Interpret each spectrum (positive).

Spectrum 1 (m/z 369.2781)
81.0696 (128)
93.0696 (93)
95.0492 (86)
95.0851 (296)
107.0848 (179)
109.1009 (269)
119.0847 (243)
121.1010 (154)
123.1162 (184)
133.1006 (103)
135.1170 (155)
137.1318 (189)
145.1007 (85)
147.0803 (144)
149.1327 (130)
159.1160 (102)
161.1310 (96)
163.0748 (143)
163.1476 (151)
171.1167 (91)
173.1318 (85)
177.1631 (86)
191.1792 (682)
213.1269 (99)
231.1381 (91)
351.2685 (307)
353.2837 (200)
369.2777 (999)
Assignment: The ion is C25H37O2+. (p = 1.00). Eluted at 15.6 min.
Annotated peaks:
  369.2777 C25H37O2+ (precursor)
  351.2685 C25H35O+ loss of H2O
  231.1381 C15H19O2+ loss of C10H18
  213.1269 C15H17O+ loss of C10H20O
  177.1631 C13H21+ loss of C12H16O2
  173.1318 C13H17+ loss of C12H20O2
  171.1167 C13H15+ loss of C12H22O2
  163.1476 C12H19+
  163.0748 C10H11O2+
  159.1160 C12H15+
  149.1327 C11H17+
  147.0803 C10H11O+
  145.1007 C11H13+
  137.1318 C10H17+
  135.1170 C10H15+
  133.1006 C10H13+
  123.1162 C9H15+
  121.1010 C9H13+
  119.0847 C9H11+
  109.1009 C8H13+
  107.0848 C8H11+
  95.0851 C7H11+
  95.0492 C6H7O+
  93.0696 C7H9+
  81.0696 C6H9+

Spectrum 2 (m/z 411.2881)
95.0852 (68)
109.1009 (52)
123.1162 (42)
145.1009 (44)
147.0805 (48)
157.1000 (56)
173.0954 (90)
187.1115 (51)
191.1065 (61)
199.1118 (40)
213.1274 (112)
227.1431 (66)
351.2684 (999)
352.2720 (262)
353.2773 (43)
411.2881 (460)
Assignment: The ion is C27H39O3+. (p = 0.95). Eluted at 15.6 min.
Structure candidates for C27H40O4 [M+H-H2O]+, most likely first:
  CC(=O)OC1CC2C3(C)CCCC(C)(C)C3CCC2(C)C2CC=C(C=O)C(C=O)C12C, p=0.10
  something else, p=0.90
Annotated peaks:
  411.2881 C27H39O3+ (precursor)
  351.2684 C25H35O+ loss of C2H4O2
  227.1431 C16H19O+ loss of C11H20O2
  213.1274 C15H17O+ loss of C12H22O2
  199.1118 C14H15O+
  191.1065 C12H15O2+
  187.1115 C13H15O+
  173.0954 C12H13O+
  157.1000 C12H13+
  147.0805 C10H11O+
  145.1009 C11H13+
  123.1162 C9H15+
  109.1009 C8H13+
  95.0852 C7H11+

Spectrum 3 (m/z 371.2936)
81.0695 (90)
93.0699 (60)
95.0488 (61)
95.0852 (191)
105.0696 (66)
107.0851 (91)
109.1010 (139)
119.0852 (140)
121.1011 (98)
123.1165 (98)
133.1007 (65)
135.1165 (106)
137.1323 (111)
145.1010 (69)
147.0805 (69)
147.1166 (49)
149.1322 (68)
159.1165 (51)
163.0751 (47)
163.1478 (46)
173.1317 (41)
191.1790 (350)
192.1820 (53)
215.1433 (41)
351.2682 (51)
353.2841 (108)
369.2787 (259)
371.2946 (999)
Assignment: The ion is C25H39O2+. (p = 1.00). Eluted at 15.6 min.
Annotated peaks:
  371.2946 C25H39O2+ (precursor)
  353.2841 C25H37O+ loss of H2O
  215.1433 C15H19O+ loss of C10H20O
  173.1317 C13H17+ loss of C12H22O2
  163.1478 C12H19+
  163.0751 C10H11O2+
  159.1165 C12H15+
  149.1322 C11H17+
  147.1166 C11H15+
  147.0805 C10H11O+
  145.1010 C11H13+
  137.1323 C10H17+
  135.1165 C10H15+
  133.1007 C10H13+
  123.1165 C9H15+
  121.1011 C9H13+
  119.0852 C9H11+
  109.1010 C8H13+
  107.0851 C8H11+
  105.0696 C8H9+
  95.0852 C7H11+
  95.0488 C6H7O+
  93.0699 C7H9+
  81.0695 C6H9+

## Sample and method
Source: Hyrtios (sponge)
Preparation in this study: Freeze-dried sponge tissue extracted in dichloromethane-methanol 1:1, resuspended in methanol; C18 reversed-phase UPLC, Bruker ImpactII Qq-TOF, positive ESI, data-dependent MS/MS.
Material: frozen sponge tissue
Extract: dichloromethane-methanol (1:1)
Setting: Solomon Islands
Method: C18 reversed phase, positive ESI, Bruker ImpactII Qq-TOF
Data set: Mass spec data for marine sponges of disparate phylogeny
